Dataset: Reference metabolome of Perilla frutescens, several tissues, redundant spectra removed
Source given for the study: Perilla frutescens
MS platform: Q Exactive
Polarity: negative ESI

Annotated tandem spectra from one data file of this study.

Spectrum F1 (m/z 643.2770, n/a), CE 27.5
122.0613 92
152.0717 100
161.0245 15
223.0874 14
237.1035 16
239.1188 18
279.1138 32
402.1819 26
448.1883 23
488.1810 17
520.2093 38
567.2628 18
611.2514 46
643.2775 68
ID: C35H39N4O8-; most likely C35H40N4O8 as [M-H]-. No structure assigned.
Structure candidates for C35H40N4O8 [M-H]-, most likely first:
C=CC1=C(C)C(Cc2[nH]c(C3c4[nH]c(Cc5[nH]c(C=O)c(C)c5CCO)c(C)c4C(=O)C3C(=O)OC)c(CCC(=O)O)c2C)NC1=O (29%)
none of these (71%)
Annotated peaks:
122.0613: C7H8NO-
152.0717: C8H10NO2-
161.0245: C9H5O3-
223.0874: C14H11N2O-
237.1035: C15H13N2O-
239.1188: C15H15N2O-
279.1138: C17H15N2O2-
402.1819: C21H26N2O6-•
448.1883: C25H26N3O5- (loss of C10H13NO3)
520.2093: C28H30N3O7- (loss of C7H9NO)
567.2628: C33H35N4O5- (loss of C2H4O3)
611.2514: C34H35N4O7- (loss of CH4O)
643.2775: precursor

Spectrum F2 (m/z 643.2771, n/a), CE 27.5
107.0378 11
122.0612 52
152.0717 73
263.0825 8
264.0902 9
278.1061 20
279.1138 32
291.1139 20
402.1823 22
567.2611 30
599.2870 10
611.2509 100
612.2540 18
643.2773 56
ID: C35H39N4O8-; most likely C35H40N4O8 as [M-H]-. No structure assigned. Class: Tetrapyrroles and derivatives.
Structure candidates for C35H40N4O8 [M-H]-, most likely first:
C=CC1=C(C)C(Cc2[nH]c(C3c4[nH]c(Cc5[nH]c(C=O)c(C)c5CCO)c(C)c4C(=O)C3C(=O)OC)c(CCC(=O)O)c2C)NC1=O (29%)
none of these (71%)
Annotated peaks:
107.0378: C6H5NO-•
122.0612: C7H8NO-
152.0717: C8H10NO2-
263.0825: C16H11N2O2-
278.1061: C17H14N2O2-•
279.1138: C17H15N2O2-
291.1139: C18H15N2O2-
402.1823: C24H24N3O3-
567.2611: C33H35N4O5- (loss of C2H4O3)
611.2509: C34H35N4O7- (loss of CH4O)
643.2773: precursor

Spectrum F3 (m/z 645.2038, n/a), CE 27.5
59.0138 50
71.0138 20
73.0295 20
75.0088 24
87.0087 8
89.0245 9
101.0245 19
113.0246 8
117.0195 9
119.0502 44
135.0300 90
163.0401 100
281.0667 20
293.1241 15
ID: C28H37O17-; most likely C28H38O17 as [M-H]-. No structure assigned.
Annotated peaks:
59.0138: C2H3O2-
71.0138: C3H3O2-
73.0295: C3H5O2-
75.0088: C2H3O3-
87.0087: C3H3O3-
89.0245: C3H5O3-
101.0245: C4H5O3-
113.0246: C5H5O3-
117.0195: C4H5O4-
119.0502: C8H7O-
135.0300: C4H7O5-
163.0401: C9H7O3-
281.0667: C13H13O7-
293.1241: C12H21O8-

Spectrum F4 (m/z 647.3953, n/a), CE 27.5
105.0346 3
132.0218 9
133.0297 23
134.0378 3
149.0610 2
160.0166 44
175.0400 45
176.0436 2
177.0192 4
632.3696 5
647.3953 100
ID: C40H55O7-; most likely C40H56O7 as [M-H]-. No structure assigned.
Structure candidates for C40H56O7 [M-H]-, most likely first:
Eucalyptolic acid, COc1cc(C=CC(=O)OC2C(O)CC3(C)C(CCC4(C)C3CC=C3C5CC(C)(C)CCC5(C(=O)O)CCC34C)C2(C)C)ccc1O (7%)
COc1ccc(C=CC(=O)OC2C(O)CC3(C)C(CCC4(C)C3CC=C3C5C(C)C(C)CCC5(C(=O)O)CCC34C)C2(C)C)cc1O (3%)
none of these (90%)
Annotated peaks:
105.0346: C7H5O-
133.0297: C8H5O2-
149.0610: C9H9O2-
175.0400: C10H7O3-
177.0192: C9H5O4-
647.3953: precursor

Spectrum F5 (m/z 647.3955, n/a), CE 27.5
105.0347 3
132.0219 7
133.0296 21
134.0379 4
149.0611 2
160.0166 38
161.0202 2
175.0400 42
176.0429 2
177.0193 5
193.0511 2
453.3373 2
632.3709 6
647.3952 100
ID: C40H55O7-; most likely C40H56O7 as [M-H]-. No structure assigned.
Structure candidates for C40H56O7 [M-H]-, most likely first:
Eucalyptolic acid, COc1cc(C=CC(=O)OC2C(O)CC3(C)C(CCC4(C)C3CC=C3C5CC(C)(C)CCC5(C(=O)O)CCC34C)C2(C)C)ccc1O (7%)
COc1ccc(C=CC(=O)OC2C(O)CC3(C)C(CCC4(C)C3CC=C3C5C(C)C(C)CCC5(C(=O)O)CCC34C)C2(C)C)cc1O (3%)
none of these (90%)
Annotated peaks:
105.0347: C7H5O-
133.0296: C8H5O2-
149.0611: C9H9O2-
175.0400: C10H7O3-
177.0193: C9H5O4-
193.0511: C10H9O4-
453.3373: C30H45O3- (loss of C10H10O4)
647.3952: precursor

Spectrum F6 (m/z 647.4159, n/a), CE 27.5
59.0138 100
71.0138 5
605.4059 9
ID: C37H59O9-; most likely C37H60O9 as [M-H]-. No structure assigned.
Annotated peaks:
59.0138: C2H3O2-
71.0138: C3H3O2-
605.4059: C35H57O8- (loss of C2H2O)

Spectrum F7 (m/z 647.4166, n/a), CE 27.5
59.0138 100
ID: C37H59O9-; most likely C37H60O9 as [M-H]-. No structure assigned.
Annotated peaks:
59.0138: C2H3O2-

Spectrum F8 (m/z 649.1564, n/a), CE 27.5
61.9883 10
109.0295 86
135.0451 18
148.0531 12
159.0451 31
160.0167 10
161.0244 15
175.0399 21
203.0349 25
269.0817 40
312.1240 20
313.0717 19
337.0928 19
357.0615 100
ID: The ion is C33H29O14-.
Annotated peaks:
109.0295: C6H5O2-
135.0451: C8H7O2-
148.0531: C9H8O2-•
159.0451: C10H7O2-
161.0244: C9H5O3-
175.0399: C10H7O3-
203.0349: C11H7O4-
269.0817: C16H13O4-
313.0717: C17H13O6-
337.0928: C16H17O8-
357.0615: C18H13O8-

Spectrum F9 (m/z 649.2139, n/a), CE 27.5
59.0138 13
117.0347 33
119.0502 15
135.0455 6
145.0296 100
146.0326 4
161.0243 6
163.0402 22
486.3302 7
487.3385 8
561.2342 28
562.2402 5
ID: Best ion formula, uncertain: C31H37O15-.
Annotated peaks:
59.0138: C2H3O2-
117.0347: C8H5O-
119.0502: C8H7O-
135.0455: C8H7O2-
145.0296: C9H5O2-
161.0243: C9H5O3-
163.0402: C9H7O3-
561.2342: C29H37O11- (loss of C2O4)

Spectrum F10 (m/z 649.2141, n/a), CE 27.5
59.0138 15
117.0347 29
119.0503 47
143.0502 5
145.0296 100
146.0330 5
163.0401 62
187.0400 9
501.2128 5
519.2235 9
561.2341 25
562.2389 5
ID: Best ion formula, uncertain: C31H37O15-.
Annotated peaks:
59.0138: C2H3O2-
117.0347: C8H5O-
119.0503: C8H7O-
143.0502: C10H7O-
145.0296: C9H5O2-
163.0401: C9H7O3-
187.0400: C11H7O3-
501.2128: C27H33O9- (loss of C4H4O6)
519.2235: C27H35O10- (loss of C4H2O5)
561.2341: C29H37O11- (loss of C2O4)

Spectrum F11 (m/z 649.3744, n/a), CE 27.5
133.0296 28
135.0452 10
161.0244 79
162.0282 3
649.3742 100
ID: C39H53O8-; most likely C39H54O8 as [M-H]-. No structure assigned.
Structure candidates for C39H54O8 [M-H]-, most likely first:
3-trans-Caffeoyltormentic acid, CC1CCC2(C(=O)O)CCC3(C)C(=CCC4C5(C)CC(O)C(OC(=O)C=Cc6ccc(O)c(O)c6)C(C)(C)C5CCC43C)C2C1(C)O (11%)
CC1CCC2(C(=O)O)CCC3(C)C(=CCC4C5(C)CCC(O)C(C)(COC(=O)C=Cc6ccc(O)c(O)c6)C5CCC43C)C2C1(C)O (in silico) (6%)
none of these (83%)
Annotated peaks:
133.0296: C8H5O2-
135.0452: C8H7O2-
161.0244: C9H5O3-
649.3742: precursor

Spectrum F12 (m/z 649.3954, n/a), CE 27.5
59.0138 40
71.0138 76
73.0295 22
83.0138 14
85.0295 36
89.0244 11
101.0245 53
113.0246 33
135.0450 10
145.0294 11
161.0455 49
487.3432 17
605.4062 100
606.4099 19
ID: C36H57O10-; most likely C36H58O10 as [M-H]-. No structure assigned.
Annotated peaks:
59.0138: C2H3O2-
71.0138: C3H3O2-
73.0295: C3H5O2-
83.0138: C4H3O2-
85.0295: C4H5O2-
89.0244: C3H5O3-
101.0245: C4H5O3-
113.0246: C5H5O3-
135.0450: C8H7O2-
145.0294: C9H5O2-
161.0455: C6H9O5-
487.3432: C30H47O5- (loss of C6H10O5)
605.4062: C35H57O8- (loss of CO2)

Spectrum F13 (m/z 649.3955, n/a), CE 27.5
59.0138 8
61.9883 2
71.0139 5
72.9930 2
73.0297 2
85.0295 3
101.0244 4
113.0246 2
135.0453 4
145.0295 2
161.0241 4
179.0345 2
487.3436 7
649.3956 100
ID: The ion is C36H57O10-. Class: Prenol lipids.
Annotated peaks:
59.0138: C2H3O2-
71.0139: C3H3O2-
72.9930: C2HO3-
73.0297: C3H5O2-
85.0295: C4H5O2-
101.0244: C4H5O3-
113.0246: C5H5O3-
135.0453: C8H7O2-
145.0295: C9H5O2-
161.0241: C9H5O3-
179.0345: C9H7O4-
487.3436: C30H47O5- (loss of C6H10O5)
649.3956: precursor

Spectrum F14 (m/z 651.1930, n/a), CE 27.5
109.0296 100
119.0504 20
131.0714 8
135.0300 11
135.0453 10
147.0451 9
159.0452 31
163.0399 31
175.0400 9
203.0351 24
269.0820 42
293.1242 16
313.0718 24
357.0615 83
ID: C30H35O16-; most likely C30H36O16 as [M-H]-. No structure assigned.
Annotated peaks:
109.0296: C6H5O2-
119.0504: C8H7O-
131.0714: C6H11O3-
135.0300: C4H7O5-
135.0453: C8H7O2-
147.0451: C9H7O2-
159.0452: C10H7O2-
163.0399: C9H7O3-
175.0400: C10H7O3-
203.0351: C11H7O4-
269.0820: C16H13O4-
293.1242: C12H21O8-
313.0718: C17H13O6-
357.0615: C18H13O8-

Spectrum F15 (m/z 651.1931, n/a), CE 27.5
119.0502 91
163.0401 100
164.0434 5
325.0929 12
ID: The ion is C30H35O16-.
Structure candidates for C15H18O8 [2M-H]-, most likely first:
O=C(O)C=Cc1ccccc1OC1OC(CO)C(O)C(O)C1O (30%)
O=C(O)C=Cc1ccc(OC2OC(CO)C(O)C(O)C2O)cc1 (12%)
none of these (58%)
Annotated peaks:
119.0502: C8H7O-
163.0401: C9H7O3-
325.0929: C15H17O8-

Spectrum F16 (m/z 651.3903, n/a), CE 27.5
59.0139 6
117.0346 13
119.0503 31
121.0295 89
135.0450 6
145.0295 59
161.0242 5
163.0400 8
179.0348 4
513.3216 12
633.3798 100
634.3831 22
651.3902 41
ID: C39H55O8-; most likely C39H56O8 as [M-H]-. No structure assigned.
Annotated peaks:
59.0139: C2H3O2-
117.0346: C8H5O-
119.0503: C8H7O-
121.0295: C7H5O2-
135.0450: C8H7O2-
145.0295: C9H5O2-
161.0242: C9H5O3-
163.0400: C9H7O3-
179.0348: C9H7O4-
633.3798: C39H53O7- (loss of H2O)
651.3902: precursor

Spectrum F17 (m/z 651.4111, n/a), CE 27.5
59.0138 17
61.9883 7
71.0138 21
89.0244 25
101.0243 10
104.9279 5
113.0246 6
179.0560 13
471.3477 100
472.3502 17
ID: The ion is C36H59O10-.
Annotated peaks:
59.0138: C2H3O2-
71.0138: C3H3O2-
89.0244: C3H5O3-
101.0243: C4H5O3-
113.0246: C5H5O3-
179.0560: C6H11O6-
471.3477: C30H47O4- (loss of C6H12O6)

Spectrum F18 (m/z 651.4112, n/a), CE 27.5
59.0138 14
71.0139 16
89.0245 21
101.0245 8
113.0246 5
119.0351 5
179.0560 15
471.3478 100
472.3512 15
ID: The ion is C36H59O10-.
Annotated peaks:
59.0138: C2H3O2-
71.0139: C3H3O2-
89.0245: C3H5O3-
101.0245: C4H5O3-
113.0246: C5H5O3-
119.0351: C4H7O4-
179.0560: C6H11O6-
471.3478: C30H47O4- (loss of C6H12O6)

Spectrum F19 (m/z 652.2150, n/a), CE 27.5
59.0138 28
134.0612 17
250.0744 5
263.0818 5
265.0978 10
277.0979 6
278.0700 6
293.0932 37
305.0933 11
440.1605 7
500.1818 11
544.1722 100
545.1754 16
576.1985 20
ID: Not annotated.

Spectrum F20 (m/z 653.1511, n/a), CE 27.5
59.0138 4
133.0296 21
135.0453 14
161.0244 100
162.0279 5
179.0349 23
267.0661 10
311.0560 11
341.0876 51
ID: C32H29O15-; most likely C32H30O15 as [M-H]-. No structure assigned.
Annotated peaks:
59.0138: C2H3O2-
133.0296: C8H5O2-
135.0453: C8H7O2-
161.0244: C9H5O3-
179.0349: C9H7O4-
267.0661: C16H11O4-
311.0560: C17H11O6-
341.0876: C15H17O9-

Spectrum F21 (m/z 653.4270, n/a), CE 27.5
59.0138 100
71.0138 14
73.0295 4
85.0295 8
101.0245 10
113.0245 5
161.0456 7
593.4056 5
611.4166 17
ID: C36H61O10-; most likely C36H62O10 as [M-H]-. No structure assigned. Class: Steroids and steroid derivatives.
Annotated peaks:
59.0138: C2H3O2-
71.0138: C3H3O2-
73.0295: C3H5O2-
85.0295: C4H5O2-
101.0245: C4H5O3-
113.0245: C5H5O3-
161.0456: C6H9O5-
593.4056: C34H57O8- (loss of C2H4O2)
611.4166: C34H59O9- (loss of C2H2O)

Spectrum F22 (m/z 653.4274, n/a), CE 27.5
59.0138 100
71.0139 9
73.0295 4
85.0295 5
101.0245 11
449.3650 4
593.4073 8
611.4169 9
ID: The ion is C36H61O10-. Class: Steroids and steroid derivatives.
Annotated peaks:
59.0138: C2H3O2-
71.0139: C3H3O2-
73.0295: C3H5O2-
85.0295: C4H5O2-
101.0245: C4H5O3-
449.3650: C28H49O4-
593.4073: C34H57O8- (loss of C2H4O2)
611.4169: C34H59O9- (loss of C2H2O)

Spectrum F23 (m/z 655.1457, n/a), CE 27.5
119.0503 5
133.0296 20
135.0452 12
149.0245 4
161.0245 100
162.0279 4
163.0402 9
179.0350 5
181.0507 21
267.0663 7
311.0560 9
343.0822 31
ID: C35H27O13-; most likely C35H28O13 as [M-H]-. No structure assigned.
Annotated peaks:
119.0503: C8H7O-
133.0296: C8H5O2-
135.0452: C8H7O2-
149.0245: C8H5O3-
161.0245: C9H5O3-
163.0402: C9H7O3-
179.0350: C9H7O4-
181.0507: C9H9O4-
267.0663: C16H11O4-
311.0560: C17H11O6-
343.0822: C18H15O7-

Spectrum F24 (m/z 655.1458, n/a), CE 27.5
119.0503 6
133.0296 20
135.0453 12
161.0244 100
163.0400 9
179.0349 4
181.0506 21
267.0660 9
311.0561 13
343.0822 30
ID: C35H27O13-; most likely C35H28O13 as [M-H]-. No structure assigned.
Annotated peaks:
119.0503: C8H7O-
133.0296: C8H5O2-
135.0453: C8H7O2-
161.0244: C9H5O3-
163.0400: C9H7O3-
179.0349: C9H7O4-
181.0506: C9H9O4-
267.0660: C16H11O4-
311.0561: C17H11O6-
343.0822: C18H15O7-

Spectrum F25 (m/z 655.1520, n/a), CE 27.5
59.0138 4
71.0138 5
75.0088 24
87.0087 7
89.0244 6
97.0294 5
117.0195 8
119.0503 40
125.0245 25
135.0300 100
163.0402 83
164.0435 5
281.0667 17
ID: The ion is C28H31O18-.
Annotated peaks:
59.0138: C2H3O2-
71.0138: C3H3O2-
75.0088: C2H3O3-
87.0087: C3H3O3-
89.0244: C3H5O3-
97.0294: C5H5O2-
117.0195: C4H5O4-
119.0503: C8H7O-
125.0245: C6H5O3-
135.0300: C4H7O5-
163.0402: C9H7O3-
281.0667: C13H13O7-

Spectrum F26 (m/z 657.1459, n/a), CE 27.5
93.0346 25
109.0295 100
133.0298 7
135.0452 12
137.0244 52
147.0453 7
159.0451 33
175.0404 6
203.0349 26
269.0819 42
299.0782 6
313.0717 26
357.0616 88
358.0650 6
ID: C31H29O16-; most likely C31H30O16 as [M-H]-. No structure assigned.
Annotated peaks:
93.0346: C6H5O-
109.0295: C6H5O2-
133.0298: C8H5O2-
135.0452: C8H7O2-
137.0244: C7H5O3-
147.0453: C9H7O2-
159.0451: C10H7O2-
175.0404: C10H7O3-
203.0349: C11H7O4-
269.0819: C16H13O4-
299.0782: C13H15O8-
313.0717: C17H13O6-
357.0616: C18H13O8-

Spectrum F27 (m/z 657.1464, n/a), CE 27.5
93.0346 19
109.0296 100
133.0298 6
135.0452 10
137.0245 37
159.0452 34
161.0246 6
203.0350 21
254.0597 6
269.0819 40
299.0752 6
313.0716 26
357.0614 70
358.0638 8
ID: C31H29O16-; most likely C31H30O16 as [M-H]-. No structure assigned.
Annotated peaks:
93.0346: C6H5O-
109.0296: C6H5O2-
133.0298: C8H5O2-
135.0452: C8H7O2-
137.0245: C7H5O3-
159.0452: C10H7O2-
161.0246: C9H5O3-
203.0350: C11H7O4-
269.0819: C16H13O4-
313.0716: C17H13O6-
357.0614: C18H13O8-

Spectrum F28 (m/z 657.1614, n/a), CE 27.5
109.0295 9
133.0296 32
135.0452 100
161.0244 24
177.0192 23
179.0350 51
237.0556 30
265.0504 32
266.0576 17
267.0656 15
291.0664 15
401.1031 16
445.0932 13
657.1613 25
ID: C35H29O13-; most likely C35H30O13 as [M-H]-. No structure assigned.
Annotated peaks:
109.0295: C6H5O2-
133.0296: C8H5O2-
135.0452: C8H7O2-
161.0244: C9H5O3-
177.0192: C9H5O4-
179.0350: C9H7O4-
237.0556: C15H9O3-
265.0504: C16H9O4-
291.0664: C18H11O4-
401.1031: C24H17O6-
445.0932: C25H17O8-
657.1613: precursor

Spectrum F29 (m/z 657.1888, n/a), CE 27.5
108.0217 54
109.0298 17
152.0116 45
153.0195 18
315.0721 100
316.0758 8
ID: Precursor ion composition C25H37O20-; no structure assigned.
Annotated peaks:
108.0217: C6H4O2-•
109.0298: C6H5O2-
152.0116: C7H4O4-•
153.0195: C7H5O4-
315.0721: C13H15O9-

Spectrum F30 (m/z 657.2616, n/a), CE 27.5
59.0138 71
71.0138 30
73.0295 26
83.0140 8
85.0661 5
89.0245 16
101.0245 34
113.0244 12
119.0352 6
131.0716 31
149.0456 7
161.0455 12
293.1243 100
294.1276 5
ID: Best ion formula, uncertain: C27H45O18-.
Annotated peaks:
59.0138: C2H3O2-
71.0138: C3H3O2-
73.0295: C3H5O2-
83.0140: C4H3O2-
85.0661: C5H9O-
89.0245: C3H5O3-
101.0245: C4H5O3-
113.0244: C5H5O3-
119.0352: C4H7O4-
131.0716: C6H11O3-
149.0456: C5H9O5-
161.0455: C6H9O5-
293.1243: C12H21O8-
